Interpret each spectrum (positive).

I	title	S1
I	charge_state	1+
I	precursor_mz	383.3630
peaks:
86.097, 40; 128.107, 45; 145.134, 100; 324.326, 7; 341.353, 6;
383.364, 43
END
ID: Ion C23H47N2O2+, likely [M+H]+ of C23H46N2O2; structure open. Confidence 0.99. It comes off at 6.0 min.
Peaks:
  86.097 = C5H12N+
  128.107 = C7H14NO+
  145.134 = C7H17N2O+
  324.326 = C21H42NO+ loss of C2H5NO
  341.353 = C21H45N2O+ loss of C2H2O
  383.364 = precursor
Chance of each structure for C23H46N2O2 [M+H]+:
  CCCCCCCCCCCCCCCC(=O)NCCCCCNC(C)=O (in silico) (19%)
  none of these (81%)

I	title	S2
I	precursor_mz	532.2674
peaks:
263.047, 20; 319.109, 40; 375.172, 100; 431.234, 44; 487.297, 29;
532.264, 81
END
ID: No confident match or formula. It comes off at 6.1 min.

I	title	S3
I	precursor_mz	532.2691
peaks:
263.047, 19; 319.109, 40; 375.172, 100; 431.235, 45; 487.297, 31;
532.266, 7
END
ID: Unassigned. It comes off at 6.1 min.

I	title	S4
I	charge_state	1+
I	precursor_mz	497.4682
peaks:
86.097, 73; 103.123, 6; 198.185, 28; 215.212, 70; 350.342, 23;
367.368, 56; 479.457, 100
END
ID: Best ion formula, uncertain: C30H61N2O3+. Confidence 0.81. It comes off at 6.1 min.
Peaks:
  86.097 = C5H12N+
  103.123 = C5H15N2+
  198.185 = C12H24NO+
  215.212 = C12H27N2O+
  350.342 = C23H44NO+
  367.368 = C23H47N2O+
  479.457 = C30H59N2O2+ loss of H2O
Chance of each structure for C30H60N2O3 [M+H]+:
  N-[2-(decanoylamino)ethyl]-12-hydroxyoctadecanamide, CCCCCCCCCC(=O)NCCNC(=O)CCCCCCCCCCC(O)CCCCCC (19%)
  none of these (81%)

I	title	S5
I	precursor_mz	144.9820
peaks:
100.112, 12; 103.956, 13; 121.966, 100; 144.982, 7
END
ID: Not annotated. It comes off at 6.2 min.

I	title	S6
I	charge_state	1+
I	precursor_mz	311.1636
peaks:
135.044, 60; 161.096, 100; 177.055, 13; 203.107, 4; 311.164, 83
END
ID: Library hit: Avobenzone; C20H22O3; [M+H]+; c1cc(C(=O)CC(=O)c2ccc(C(C)(C)C)cc2)ccc1OC. It comes off at 6.3 min.
Peaks:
  135.044 = C8H7O2+ methylenedioxybenzyl or methoxybenzoyl
  161.096 = C11H13O+ from *C(=O)c1ccc(C(C)(C)C)cc1
  177.055 = C10H9O3+ from *C(=O)CC(=O)c1ccc(OC)cc1
  203.107 = C13H15O2+ from *C(=O)CC(=O)c1ccc(C(C)(C)C)cc1
  311.164 = precursor

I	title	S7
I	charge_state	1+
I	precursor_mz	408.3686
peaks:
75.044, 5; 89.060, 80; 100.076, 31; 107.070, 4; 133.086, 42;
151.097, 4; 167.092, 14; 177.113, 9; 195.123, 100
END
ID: Composition C22H50NO5+; not identified further. Confidence 0.95. It comes off at 6.4 min.
Peaks:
  75.044 = C3H7O2+
  107.070 = C4H11O3+
  151.097 = C6H15O4+
  167.092 = C6H15O5+
  195.123 = C8H19O5+

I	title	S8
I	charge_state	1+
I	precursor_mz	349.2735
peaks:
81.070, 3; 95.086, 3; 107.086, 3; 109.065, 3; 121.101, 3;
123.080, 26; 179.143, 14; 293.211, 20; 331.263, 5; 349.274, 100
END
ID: Ion C22H37O3+, likely [M+H]+ of C22H36O3; structure open. Confidence 0.75. It comes off at 6.5 min.
Peaks:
  81.070 = C6H9+
  95.086 = C7H11+
  107.086 = C8H11+
  109.065 = C7H9O+
  121.101 = C9H13+
  123.080 = C8H11O+
  179.143 = C12H19O+
  293.211 = C18H29O3+ loss of C4H8
  331.263 = C22H35O2+ loss of H2O
  349.274 = precursor
Chance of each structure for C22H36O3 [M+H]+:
  12,15-Epoxy-13,14-dimethyleicosa-10,12,14-trienoic acid, CCCCCc1oc(C=CCCCCCCCCC(=O)O)c(C)c1C (19%)
  none of these (81%)

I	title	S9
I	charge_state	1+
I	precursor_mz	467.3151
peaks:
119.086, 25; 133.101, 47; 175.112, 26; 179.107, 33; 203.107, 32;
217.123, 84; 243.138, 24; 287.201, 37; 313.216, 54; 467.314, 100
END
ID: Composition C30H43O4+; not identified further. Confidence 0.90. It comes off at 6.6 min.
Peaks:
  119.086 = C9H11+
  133.101 = C10H13+
  175.112 = C12H15O+
  179.107 = C11H15O2+
  203.107 = C13H15O2+
  217.123 = C14H17O2+
  243.138 = C16H19O2+
  287.201 = C19H27O2+
  313.216 = C21H29O2+
  467.314 = precursor

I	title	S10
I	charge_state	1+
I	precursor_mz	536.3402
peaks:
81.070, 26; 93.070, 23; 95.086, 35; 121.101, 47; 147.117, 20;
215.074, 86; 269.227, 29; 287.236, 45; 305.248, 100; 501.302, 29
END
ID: Best ion formula, uncertain: C30H50NO5S+. Confidence 0.70. It comes off at 6.6 min.
Peaks:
  81.070 = C6H9+
  93.070 = C7H9+
  95.086 = C7H11+
  121.101 = C9H13+
  147.117 = C11H15+
  215.074 = C10H15O3S+
  269.227 = C20H29+
  287.236 = C20H31O+
  305.248 = C20H33O2+
  501.302 = C30H45O4S+ loss of H2O + NH3

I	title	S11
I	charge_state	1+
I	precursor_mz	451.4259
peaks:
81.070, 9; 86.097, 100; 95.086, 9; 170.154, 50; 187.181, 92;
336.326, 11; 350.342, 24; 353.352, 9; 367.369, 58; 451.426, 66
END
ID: Ion C28H55N2O2+, likely [M+H]+ of C28H54N2O2; structure open. Confidence 0.93. It comes off at 6.7 min.
Peaks:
  81.070 = C6H9+
  86.097 = C5H12N+
  95.086 = C7H11+
  170.154 = C10H20NO+
  187.181 = C10H23N2O+
  336.326 = C22H42NO+
  350.342 = C23H44NO+
  353.352 = C22H45N2O+ loss of C6H10O
  367.369 = C23H47N2O+ loss of C5H8O
  451.426 = precursor

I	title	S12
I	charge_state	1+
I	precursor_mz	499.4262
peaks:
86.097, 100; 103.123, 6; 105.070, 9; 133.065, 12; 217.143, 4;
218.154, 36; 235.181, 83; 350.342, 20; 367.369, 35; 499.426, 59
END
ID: Ion C32H55N2O2+, likely [M+H]+ of C32H54N2O2; structure open. Confidence 0.98. It comes off at 6.8 min.
Peaks:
  86.097 = C5H12N+
  103.123 = C5H15N2+
  105.070 = C8H9+
  133.065 = C9H9O+
  218.154 = C14H20NO+
  235.181 = C14H23N2O+
  350.342 = C23H44NO+
  367.369 = C23H47N2O+
  499.426 = precursor
Chance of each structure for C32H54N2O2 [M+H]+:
  CCCCCCCCC=CCCCCCCCC(=O)NCCCCCNC(=O)CCc1ccccc1 (in silico) (19%)
  none of these (81%)

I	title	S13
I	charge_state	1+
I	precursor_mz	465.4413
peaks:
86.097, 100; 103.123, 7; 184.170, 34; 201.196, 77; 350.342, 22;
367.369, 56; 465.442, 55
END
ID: Composition C29H57N2O2+; not identified further. Confidence 0.98. It comes off at 6.9 min.
Peaks:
  86.097 = C5H12N+
  103.123 = C5H15N2+
  184.170 = C11H22NO+
  201.196 = C11H25N2O+
  350.342 = C23H44NO+
  367.369 = C23H47N2O+ loss of C6H10O
  465.442 = precursor

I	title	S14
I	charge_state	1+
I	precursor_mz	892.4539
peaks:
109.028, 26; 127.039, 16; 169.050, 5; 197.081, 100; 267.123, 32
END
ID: Ion C42H70NO19+, likely [M+NH4]+ of C42H66O19; structure open. Confidence 0.97. It comes off at 6.9 min.
Peaks:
  109.028 = C6H5O2+
  127.039 = C6H7O3+
  169.050 = C8H9O4+
  197.081 = C10H13O4+
  267.123 = C14H19O5+
Chance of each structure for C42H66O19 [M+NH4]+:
  CC(=O)OC1C(OC(=O)C(C)C)C(COC(=O)C(C)C)OC1(COC(=O)C(C)C)OC1OC(COC(=O)C(C)C)C(OC(=O)C(C)C)C(OC(=O)C(C)C)C1OC(=O)C(C)C (19%)
  CC(=O)OCC1OC(OC2OC(COC(=O)C(C)C)C(OC(=O)C(C)C)C(OC(=O)C(C)C)C2OC(=O)C(C)C)C(OC(=O)C(C)C)C(OC(=O)C(C)C)C1OC(=O)C(C)C (5%)
  CC(=O)OC1C(COC(=O)C(C)C)OC(OC2OC(COC(=O)C(C)C)C(OC(=O)C(C)C)C(OC(=O)C(C)C)C2OC(=O)C(C)C)C(OC(=O)C(C)C)C1OC(=O)C(C)C (4%)
  none of these (72%)

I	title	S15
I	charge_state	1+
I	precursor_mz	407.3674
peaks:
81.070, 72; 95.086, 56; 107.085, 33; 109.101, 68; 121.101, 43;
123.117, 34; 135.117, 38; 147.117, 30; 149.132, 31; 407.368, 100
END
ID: Composition C30H47+; not identified further. Confidence 0.97. It comes off at 7.0 min.
Peaks:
  81.070 = C6H9+
  95.086 = C7H11+
  107.085 = C8H11+
  109.101 = C8H13+
  121.101 = C9H13+
  123.117 = C9H15+
  135.117 = C10H15+
  147.117 = C11H15+
  149.132 = C11H17+
  407.368 = precursor

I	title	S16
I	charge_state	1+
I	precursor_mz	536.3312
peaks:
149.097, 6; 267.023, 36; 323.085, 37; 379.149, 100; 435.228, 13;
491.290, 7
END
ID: No annotation. It comes off at 7.1 min.

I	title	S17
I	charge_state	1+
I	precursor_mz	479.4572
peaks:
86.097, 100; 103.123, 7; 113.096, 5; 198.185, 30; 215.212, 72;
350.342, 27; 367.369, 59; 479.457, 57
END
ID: Composition C30H59N2O2+; not identified further. Confidence 0.99. It comes off at 7.1 min.
Peaks:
  86.097 = C5H12N+
  103.123 = C5H15N2+
  113.096 = C7H13O+
  198.185 = C12H24NO+
  215.212 = C12H27N2O+
  350.342 = C23H44NO+
  367.369 = C23H47N2O+
  479.457 = precursor

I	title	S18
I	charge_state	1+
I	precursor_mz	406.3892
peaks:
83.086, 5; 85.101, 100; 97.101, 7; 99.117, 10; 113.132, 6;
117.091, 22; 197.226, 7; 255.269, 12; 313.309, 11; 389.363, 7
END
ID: Ion C23H52NO4+, likely [M+NH4]+ of C23H48O4; structure open. Confidence 0.96. It comes off at 7.3 min.
Peaks:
  83.086 = C6H11+
  85.101 = C6H13+
  97.101 = C7H13+
  99.117 = C7H15+
  113.132 = C8H17+
  117.091 = C6H13O2+
  197.226 = C14H29+
  313.309 = C20H41O2+ loss of C3H11NO2
  389.363 = C23H49O4+ loss of NH3
Chance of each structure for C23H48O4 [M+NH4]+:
  CCCCCCCCCCCCCCOCC(C)OCC(C)OCC(C)O (23%)
  2-[2-(2-tetradecoxypropoxy)propoxy]propan-1-ol, CCCCCCCCCCCCCCOC(C)COC(C)COC(C)CO (3%)
  none of these (74%)

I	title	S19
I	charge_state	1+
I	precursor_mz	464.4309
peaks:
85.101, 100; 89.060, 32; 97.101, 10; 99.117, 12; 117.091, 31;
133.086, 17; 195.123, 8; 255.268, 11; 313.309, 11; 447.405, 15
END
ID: Ion C26H58NO5+, likely [M+NH4]+ of C26H54O5; structure open. Confidence 0.97. It comes off at 7.5 min.
Peaks:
  85.101 = C6H13+
  97.101 = C7H13+
  99.117 = C7H15+
  117.091 = C6H13O2+
  195.123 = C8H19O5+
  255.268 = C17H35O+
  447.405 = C26H55O5+ loss of NH3
Chance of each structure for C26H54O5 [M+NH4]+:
  CCCCCCCCCCCCCCOCC(C)OCC(C)OCC(C)OCC(C)O (in silico) (19%)
  none of these (81%)

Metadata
Organism: Homo sapiens
Instrument: Q Exactive
This injection: extract: methanol-water (1:1); material: tooth powder; clinical group: no disease reported; method: C18 reverse phase, ESI positive, Q Exactive
Project: phase2 1000 teeth
Tags: Teeth, Stains
